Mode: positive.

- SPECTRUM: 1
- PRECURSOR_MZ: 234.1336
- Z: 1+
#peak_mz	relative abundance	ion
217.1072	100	C10H17O5+ (NH3 lost)
173.0808	53	C8H13O4+ (C2H7NO lost)
155.0702	39	C8H11O3+ (C2H9NO2 lost)
111.0440	27	C6H7O2+
199.0964	7	C10H15O4+ (H2O + NH3 lost)
129.0545	6	C6H9O3+
89.0597	6	C4H9O2+
218.1106	5
101.0597	5	C5H9O2+
205.0910	4
83.0492	4
161.0645	4
183.0777	3
55.0546	2
Annotation: The ion is C10H20NO5+. It comes off at 2.7 min.

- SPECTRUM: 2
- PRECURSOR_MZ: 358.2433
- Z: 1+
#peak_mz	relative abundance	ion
103.0753	100	C5H11O2+
89.0597	77	C4H9O2+
59.0496	77	C3H7O+
133.0859	49	C6H13O3+
129.1022	47
86.0965	41
84.0809	38
147.1016	36	C7H15O3+
200.1394	23
236.0806	22
341.2173	20	C15H33O8+ (NH3 lost)
144.1019	16
177.1123	11	C8H17O4+
146.0412	11
116.0706	11
87.0441	9	C4H7O2+
72.0811	9
70.0654	8
155.1179	6
183.1128	6
123.1167	5	C9H15+
228.1347	5
214.0674	5
69.0702	4	C5H9+
155.0466	4
124.0462	4
101.1073	3
141.1023	3
241.0898	3
183.1490	3
242.1863	3
104.0787	2
132.1019	2
197.1655	2
81.0699	2
228.1020	2
Annotation: The ion is C15H36NO8+. Class: Organooxygen compounds. It comes off at 2.6 min.

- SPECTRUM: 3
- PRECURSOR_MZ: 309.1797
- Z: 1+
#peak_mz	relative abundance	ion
309.1804	100	precursor
96.0444	65	C5H6NO+
86.0965	46	C5H12N+
84.0809	28	C5H10N+
130.0863	19	C6H12NO2+
70.0654	15	C4H8N+
132.1019	13	C6H14NO2+
164.0707	12	C9H10NO2+
72.0811	10	C4H10N+
120.0808	9	C8H10N+
74.0239	9	C2H4NO2+
81.0337	8	C5H5O+
129.1021	7	C6H13N2O+
112.0757	7	C6H10NO+
69.0702	7	C5H9+
89.0598	6
150.0913	6	C9H12NO+
83.0493	6	C5H7O+
55.0547	6	C4H7+
116.0706	6	C5H10NO2+
305.1167	6
169.0648	5	C12H9O+
263.1752	5	C15H23N2O2+ (CH2O2 lost)
193.0651	5
57.0703	5	C4H9+
126.0913	5	C7H12NO+
166.0866	4	C9H12NO2+
95.0856	4	C7H11+
136.0760	3	C8H10NO+
121.0652	3	C8H9O+
91.0543	3	C7H7+
81.0701	3	C6H9+
291.1333	3
84.0445	3	C4H6NO+
110.0712	3
56.0500	3	C3H6N+
Annotation: C16H25N2O4+ fits the precursor and fragments; [M+H]+ of C16H24N2O4. Structure not assigned. It comes off at 2.7 min.

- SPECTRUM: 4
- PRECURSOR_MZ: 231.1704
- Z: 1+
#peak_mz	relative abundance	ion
72.0811	100	C4H10N+
86.0965	65	C5H12N+
135.1168	30
184.1697	12
55.0547	7	C4H7+
132.1019	7	C6H14NO2+ (C5H9NO lost)
84.0809	5	C5H10N+
133.1012	5
231.1709	4	precursor
195.1381	4
93.0699	4
177.1275	3
69.0702	3
107.0855	3
70.0654	3	C4H8N+
71.0494	2
79.0544	2
81.0701	2
Annotation: Tentative: ValylIsoleucine (C11H22N2O3, [M+H]+), CCC(C)C(NC(=O)C(N)C(C)C)C(=O)O, or a close isomer. Belongs to Organic acids and derivatives / Carboxylic acids and derivatives. It comes off at 2.7 min.

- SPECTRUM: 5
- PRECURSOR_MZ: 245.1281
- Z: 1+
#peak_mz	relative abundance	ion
228.1020	100	C14H14NO2+ (NH3 lost)
86.0965	86	C5H12N+
216.1022	54	C13H14NO2+ (CH3N lost)
121.1012	44
182.0966	43	C13H12N+ (CH5NO2 lost)
84.0809	37	C5H10N+
245.1292	37	precursor
170.0965	27	C12H12N+ (C2H5NO2 lost)
168.0808	23	C12H10N+ (C2H7NO2 lost)
72.0810	19	C4H10N+
70.0654	19	C4H8N+
129.1022	16	C6H13N2O+
217.1072	15
172.1120	14	C12H14N+ (C2H3NO2 lost)
191.1065	12	C12H15O2+ (C2H2N2 lost)
121.0648	12	C8H9O+
163.1118	12	C11H15O+ (C3H2N2O lost)
69.0702	11	C5H9+
120.0809	10	C8H10N+
173.0809	10
144.0807	9	C10H10N+
119.0856	9	C9H11+
188.1182	9
180.1109	9
198.1489	9
188.0711	8	C11H10NO2+ (C3H7N lost)
147.1171	8	C11H15+ (C3H2N2O2 lost)
101.0599	8	C5H9O2+
199.0883	8
156.1384	8
181.1232	7
120.0891	7
209.1289	7
132.1017	6
151.1116	6	C10H15O+ (C4H2N2O lost)
85.0648	6	C5H9O+
Annotation: The ion is C14H17N2O2+. It comes off at 2.7 min.

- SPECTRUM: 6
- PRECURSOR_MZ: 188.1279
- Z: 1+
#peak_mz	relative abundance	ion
138.0913	100	C8H12NO+ (CH6O2 lost)
110.0964	49	C7H12N+ (C2H6O3 lost)
170.1175	49	C9H16NO2+ (H2O lost)
156.1020	38	C8H14NO2+ (CH4O lost)
72.0810	16	C4H10N+
110.0600	13	C6H8NO+ (C3H10O2 lost)
140.1069	13	C8H14NO+ (CH4O2 lost)
95.0855	7	C7H11+ (C2H7NO3 lost)
118.0862	7	C5H12NO2+ (C4H6O lost)
96.0443	6	C5H6NO+ (C4H12O2 lost)
96.0807	6	C6H10N+ (C3H8O3 lost)
83.0856	6	C6H11+
82.0652	5	C5H8N+
69.0701	5	C5H9+
97.0648	4
142.1227	4
139.0947	4
55.0547	4
127.0948	4
93.0698	3
104.0705	3
86.0965	3
85.0648	3
71.0494	3
126.0913	3
58.0656	3
125.0961	2
171.1210	2
57.0703	2
Annotation: C9H18NO3+; most likely C9H17NO3 as [M+H]+. No structure assigned. It comes off at 2.5 min.

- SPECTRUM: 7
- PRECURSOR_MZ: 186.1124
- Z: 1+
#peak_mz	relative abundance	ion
126.0913	100	C7H12NO+ (C2H4O2 lost)
186.1125	32	precursor
83.0856	13
126.0551	6
140.1068	5	C8H14NO+ (CH2O2 lost)
55.0547	5	C4H7+
84.0809	4	C5H10N+
84.0445	3
127.0948	3
86.0965	3
98.0964	3	C6H12N+ (C3H4O3 lost)
168.1013	2	C9H14NO2+ (H2O lost)
81.0700	2
107.0855	2
Annotation: Level 3: related to the [M+H]+ ion of Levetiracetam acid, CCC(C(=O)O)N1CCCC1=O, with +CH2 (+14.0157 Da). Formula C9H15NO3, [M+H]+. The scaffold is a hypothesis. It comes off at 2.5 min.

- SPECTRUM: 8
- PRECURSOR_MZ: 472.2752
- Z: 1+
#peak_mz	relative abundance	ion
89.0597	100	C4H9O2+
133.0859	49	C6H13O3+
87.0441	48	C4H7O2+
99.0440	42	C5H7O2+
111.0440	31	C6H7O2+
455.2487	26	C20H39O11+ (NH3 lost)
155.0703	25	C8H11O3+
69.0338	19	C4H5O+
83.0492	12	C5H7O+
125.0597	11	C7H9O2+
131.0703	9	C6H11O3+
177.1122	9	C8H17O4+
261.1329	8
305.1587	6
73.0287	6	C3H5O2+
129.0546	5	C6H9O3+
199.0962	5	C10H15O4+
151.0964	5	C6H15O4+
173.0807	5	C8H13O4+
95.0491	5	C6H7O+
175.0965	5	C8H15O4+
243.1225	5	C12H19O5+
195.1229	4	C8H19O5+
137.0597	4	C8H9O2+
107.0703	4	C4H11O3+
217.1072	4
81.0336	3
113.0597	3
367.1967	3
411.2219	3
287.1484	3
456.2528	2
Annotation: C20H42NO11+; most likely C20H38O11 as [M+NH4]+. No structure assigned. It comes off at 2.5 min.
Possible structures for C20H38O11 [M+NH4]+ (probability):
  OCCOCCOCCOCCOC1COC2C(OCCOCCOCCO)COC12 (in silico): 12%
  OCCOCCOCCOCCOC=COC=COCCOCCOCCOCCO (in silico): 3%
  other: 85%

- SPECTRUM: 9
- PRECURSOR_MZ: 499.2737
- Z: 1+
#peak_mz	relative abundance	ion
89.0597	100	C4H9O2+
87.0441	47	C4H7O2+
133.0859	44	C6H13O3+
99.0440	39	C5H7O2+
249.1169	24
111.0440	24	C6H7O2+
155.0702	18	C8H11O3+
69.0338	18	C4H5O+
83.0492	12	C5H7O+
125.0597	10	C7H9O2+
177.1122	7	C8H17O4+
131.0702	7	C6H11O3+
173.0808	5	C8H13O4+
73.0286	5	C3H5O2+
129.0546	5	C6H9O3+
151.0965	4	C6H15O4+
195.1229	4	C8H19O5+
137.0597	4
95.0491	4
175.0965	4
227.1039	3
81.0335	3
199.0963	3
107.0702	3
243.1221	2
287.1483	2
447.3466	2
250.1193	2
55.0547	2
85.0284	2
Annotation: The ion is C22H43O12+. It comes off at 2.7 min.

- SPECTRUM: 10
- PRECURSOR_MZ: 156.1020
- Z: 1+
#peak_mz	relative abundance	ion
156.1020	100	precursor
69.0702	36	C5H9+ (C3H5NO2 lost)
95.0855	20	C7H11+ (CH3NO2 lost)
83.0856	18	C6H11+ (C2H3NO2 lost)
97.0648	18	C6H9O+ (C2H5NO lost)
138.0913	16	C8H12NO+ (H2O lost)
95.0491	14	C6H7O+ (C2H7NO lost)
55.0547	13	C4H7+
126.0914	13	C7H12NO+ (CH2O lost)
110.0600	12	C6H8NO+ (C2H6O lost)
56.9652	11
139.0754	11	C8H11O2+ (NH3 lost)
84.0808	10	C5H10N+ (C3H4O2 lost)
110.0964	9	C7H12N+ (CH2O2 lost)
111.0804	9	C7H11O+ (CH3NO lost)
67.0546	9	C5H7+ (C3H7NO2 lost)
110.0712	8
93.0698	7	C7H9+ (CH5NO2 lost)
86.0964	6	C5H12N+ (C3H2O2 lost)
71.0495	6	C4H7O+ (C4H7NO lost)
98.0964	6	C6H12N+ (C2H2O2 lost)
72.0810	5	C4H10N+ (C4H4O2 lost)
81.0700	5	C6H9+ (C2H5NO2 lost)
113.9637	5
128.1069	5	C7H14NO+ (CO lost)
109.1011	4
57.0339	4	C3H5O+ (C5H9NO lost)
129.1021	4
82.0652	3	C5H8N+ (C3H6O2 lost)
109.0647	3	C7H9O+ (CH5NO lost)
127.0752	3	C7H11O2+ (CH3N lost)
70.0654	3	C4H8N+ (C4H6O2 lost)
96.0445	3	C5H6NO+ (C3H8O lost)
96.0808	3	C6H10N+ (C2H4O2 lost)
104.0306	3
114.0549	3	C5H8NO2+ (C3H6 lost)
Annotation: The ion is C8H14NO2+. May be an in-source fragment of scan 6. It comes off at 2.5 min.

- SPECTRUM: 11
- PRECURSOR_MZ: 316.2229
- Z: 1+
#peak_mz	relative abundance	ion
157.1337	100	C8H17N2O+
86.0965	99	C5H12N+
185.1285	23	C9H17N2O2+
84.0809	8	C5H10N+
132.1019	7	C6H14NO2+
72.0810	7	C4H10N+
70.0654	5	C4H8N+
158.1371	4
228.1595	4	C12H22NO3+ (C3H8N2O lost)
129.1022	4
116.0706	4
87.0998	3
120.0808	3
100.0757	3
275.0160	3
69.0702	2
156.1383	2
245.1859	2
Annotation: C15H30N3O4+; most likely C15H29N3O4 as [M+H]+. No structure assigned. It comes off at 2.7 min.
Possible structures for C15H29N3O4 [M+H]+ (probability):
  Ala-Ile-Ile, CCC(C)C(NC(=O)C(NC(=O)C(C)N)C(C)CC)C(=O)O: 8%
  Ala-Ile-Leu, CCC(C)C(NC(=O)C(C)N)C(=O)NC(CC(C)C)C(=O)O: 6%
  Ala-Leu-Ile, CCC(C)C(NC(=O)C(CC(C)C)NC(=O)C(C)N)C(=O)O: 5%
  Ala-Leu-Leu, CC(C)CC(NC(=O)C(CC(C)C)NC(=O)C(C)N)C(=O)O: 3%
  other: 78%

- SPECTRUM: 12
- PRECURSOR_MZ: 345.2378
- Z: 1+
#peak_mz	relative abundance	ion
186.1488	100	C10H20NO2+
86.0965	64	C5H12N+
187.1436	47	C9H19N2O2+
168.1384	28	C10H18NO+
345.2380	24	precursor
84.0809	22	C5H10N+
70.0654	12	C4H8N+
129.1022	12	C6H13N2O+
72.0811	11	C4H10N+
116.0707	10	C5H10NO2+
89.0597	10
101.0598	10	C5H9O2+
196.1332	9	C11H18NO2+
112.0757	9	C6H10NO+
215.1391	8	C10H19N2O3+
101.0708	8	C4H9N2O+
120.0807	7	C8H10N+
112.1121	6	C7H14N+
133.0859	5
84.0445	5	C4H6NO+
74.0602	5	C3H8NO+
69.0701	5	C5H9+
55.0547	4	C4H7+
200.1393	4
132.1019	4	C6H14NO2+
126.0914	4	C7H12NO+
142.1229	4
153.0656	4
98.0965	4
81.0337	4
87.0997	4
143.1178	4
56.0500	3
110.0716	3
130.0862	3
211.1805	2
Annotation: C17H33N2O5+; most likely C17H32N2O5 as [M+H]+. No structure assigned. Class: Carboxylic acids and derivatives. It comes off at 2.6 min.

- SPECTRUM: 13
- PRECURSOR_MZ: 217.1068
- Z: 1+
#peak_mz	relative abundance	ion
155.0703	100	C8H11O3+ (C2H6O2 lost)
173.0808	91	C8H13O4+ (C2H4O lost)
111.0440	73	C6H7O2+
217.1072	59	precursor
83.0492	17	C5H7O+
101.0597	16	C5H9O2+
129.0545	15	C6H9O3+ (C4H8O2 lost)
89.0597	14	C4H9O2+
180.1382	12
55.0547	11	C4H7+
199.0966	8	C10H15O4+ (H2O lost)
126.0913	7
83.0856	6	C6H11+
127.0753	5	C7H11O2+ (C3H6O3 lost)
156.0736	4
85.0649	4
174.0842	4
89.0233	3
181.1416	2
112.0474	2
171.1126	2
129.1020	2
87.0441	2
152.1433	2
Annotation: The ion is C10H17O5+. It comes off at 2.6 min.

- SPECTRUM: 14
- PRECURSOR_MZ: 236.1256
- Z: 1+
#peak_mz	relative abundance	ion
236.1261	100	precursor
86.0965	31	C5H12N+
72.0810	27	C4H10N+
84.0809	25	C5H10N+
70.0654	22	C4H8N+
120.0809	12	C8H10N+
121.0648	11	C8H9O+
218.1109	11
116.0706	10	C5H10NO2+
56.9652	9
69.0702	8	C5H9+
190.0859	8
212.9641	8
218.0819	7
148.1120	6	C10H14N+ (CH5NaO3 lost)
55.0547	5	C4H7+
129.1021	5
219.1141	4
91.0543	4	C7H7+
174.0839	4
156.0735	4
218.1527	4
95.0855	4	C7H11+
67.0546	4	C5H7+
105.0698	4	C8H9+
195.1497	4
102.0913	4	C5H12NO+
208.0965	4
162.0917	4	C10H12NO+ (CH7NaO2 lost)
177.1389	3
148.0754	3	C9H10NO+ (C2H9NaO2 lost)
176.0711	3
81.0701	3	C6H9+
83.0857	3	C6H11+
189.0435	3
93.0699	3	C7H9+
Annotation: The ion is C11H19NNaO3+. This ion alone may not settle the call. It comes off at 2.7 min.

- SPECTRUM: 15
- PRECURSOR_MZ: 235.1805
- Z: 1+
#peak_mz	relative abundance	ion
86.0965	100	C5H12N+
235.1818	75	precursor
218.1540	31	C14H20NO+ (NH3 lost)
105.0698	30	C8H9+
107.0854	22	C8H11+
133.0647	17	C9H9O+
175.1481	16	C13H19+ (CH4N2O lost)
119.0855	15	C9H11+
121.1010	11
135.1167	11	C10H15+
93.0699	11	C7H9+
133.1011	11	C10H13+
95.0855	10	C7H11+
191.1429	9	C13H19O+ (CH4N2 lost)
69.0702	9	C5H9+
173.1325	8	C13H17+ (CH6N2O lost)
84.0808	8	C5H10N+
103.1229	8	C5H15N2+
81.0700	7	C6H9+
217.1586	6
147.1168	5	C11H15+ (C3H8N2O lost)
70.0654	5	C4H8N+
72.0810	4	C4H10N+
175.1113	4	C12H15O+ (C2H8N2 lost)
189.1636	4
218.0816	4
161.0645	4
109.1012	4
83.0856	4
183.0776	4
226.0964	4
85.0649	4
199.1481	3
71.0493	3
91.0541	3
190.0857	3
Annotation: C14H23N2O+; most likely C14H22N2O as [M+H]+. No structure assigned. It comes off at 2.5 min.
Possible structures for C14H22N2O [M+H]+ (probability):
  N-(5-aminopentyl)-3-phenylpropanamide, NCCCCCNC(=O)CCc1ccccc1 (in silico): 15%
  N-(4-aminopentyl)-3-phenylpropanamide, CC(N)CCCNC(=O)CCc1ccccc1: 4%
  other: 81%

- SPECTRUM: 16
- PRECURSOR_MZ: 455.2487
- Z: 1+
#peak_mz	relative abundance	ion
89.0597	100	C4H9O2+
87.0441	51	C4H7O2+
133.0859	47	C6H13O3+
99.0441	40	C5H7O2+
111.0440	32	C6H7O2+
69.0338	22	C4H5O+
155.0703	22	C8H11O3+
83.0493	14	C5H7O+
125.0597	11	C7H9O2+
131.0703	9	C6H11O3+
73.0287	6	C3H5O2+
177.1122	6	C8H17O4+
151.0965	5	C6H15O4+
129.0546	5	C6H9O3+
173.0810	5	C8H13O4+
455.2516	5	precursor
95.0491	5	C6H7O+
137.0596	5	C8H9O2+
175.0965	5	C8H15O4+
107.0703	4	C4H11O3+
81.0337	4
261.1334	4
195.1229	4
199.0963	4
243.1225	3
447.3473	3
113.0597	3
305.1592	3
217.1071	2
Annotation: The ion is C20H39O11+. It comes off at 2.5 min.

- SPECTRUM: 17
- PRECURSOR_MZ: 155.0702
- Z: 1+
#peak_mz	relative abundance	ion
155.0703	100	precursor
95.0491	31	C6H7O+ (C2H4O2 lost)
123.0383	30
83.0492	24	C5H7O+ (C3H4O2 lost)
127.0754	20	C7H11O2+ (CO lost)
111.0441	19	C6H7O2+ (C2H4O lost)
113.0597	15	C6H9O2+ (C2H2O lost)
56.9652	13
55.0547	12	C4H7+
114.0332	12
116.0306	12
81.0700	11	C6H9+ (C2H2O3 lost)
95.0855	8
67.0546	8	C5H7+ (C3H4O3 lost)
109.0648	8	C7H9O+ (CH2O2 lost)
137.0600	7	C8H9O2+ (H2O lost)
99.0441	7	C5H7O2+ (C3H4O lost)
69.0702	7	C5H9+ (C3H2O3 lost)
113.9638	7
109.0227	7
95.0600	6
97.0648	6	C6H9O+ (C2H2O2 lost)
107.0254	5
143.0542	5
129.0547	5	C6H9O3+ (C2H2 lost)
85.0649	4	C5H9O+ (C3H2O2 lost)
71.0495	4	C4H7O+ (C4H4O2 lost)
125.0598	4	C7H9O2+ (CH2O lost)
109.1012	4
93.0699	4	C7H9+ (CH2O3 lost)
100.0175	4
72.9373	3
89.0233	3	C3H5O3+ (C5H6 lost)
69.0338	3	C4H5O+ (C4H6O2 lost)
134.0487	3
86.0965	3
Annotation: The ion is C8H11O3+. Possibly formed in the source. It comes off at 2.6 min.

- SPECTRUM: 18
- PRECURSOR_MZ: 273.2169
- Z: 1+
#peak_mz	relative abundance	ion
86.0965	100	C5H12N+
273.2169	85	precursor
237.1960	19	C14H25N2O+ (2 H2O lost)
126.0913	11	C7H12NO+
84.0808	10	C5H10N+
170.1175	9	C9H16NO2+
255.2063	9	C14H27N2O2+ (H2O lost)
69.0702	9	C5H9+
238.1797	8	C14H24NO2+ (H2O + NH3 lost)
255.1125	7
103.1229	4	C5H15N2+
70.0654	4
256.1897	3
125.0960	3
209.1073	3
72.0810	3
152.1069	3
97.1011	3
129.1021	2
87.0997	2
189.1251	2
Annotation: C14H29N2O3+; most likely C14H28N2O3 as [M+H]+. No structure assigned. Class: Fatty Acyls. It comes off at 2.5 min.
Possible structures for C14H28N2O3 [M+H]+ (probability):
  NCCCCCNC(=O)CCCCCCCC(=O)O (in silico): 20%
  other: 80%

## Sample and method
Species: Homo sapiens
Instrument: Q Exactive
Study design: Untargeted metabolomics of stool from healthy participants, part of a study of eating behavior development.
Clinical group: healthy
Extract: ethanol-water (9:1)
Method: C18 RP-UHPLC, Q Exactive, positive mode
Material: stool
Project: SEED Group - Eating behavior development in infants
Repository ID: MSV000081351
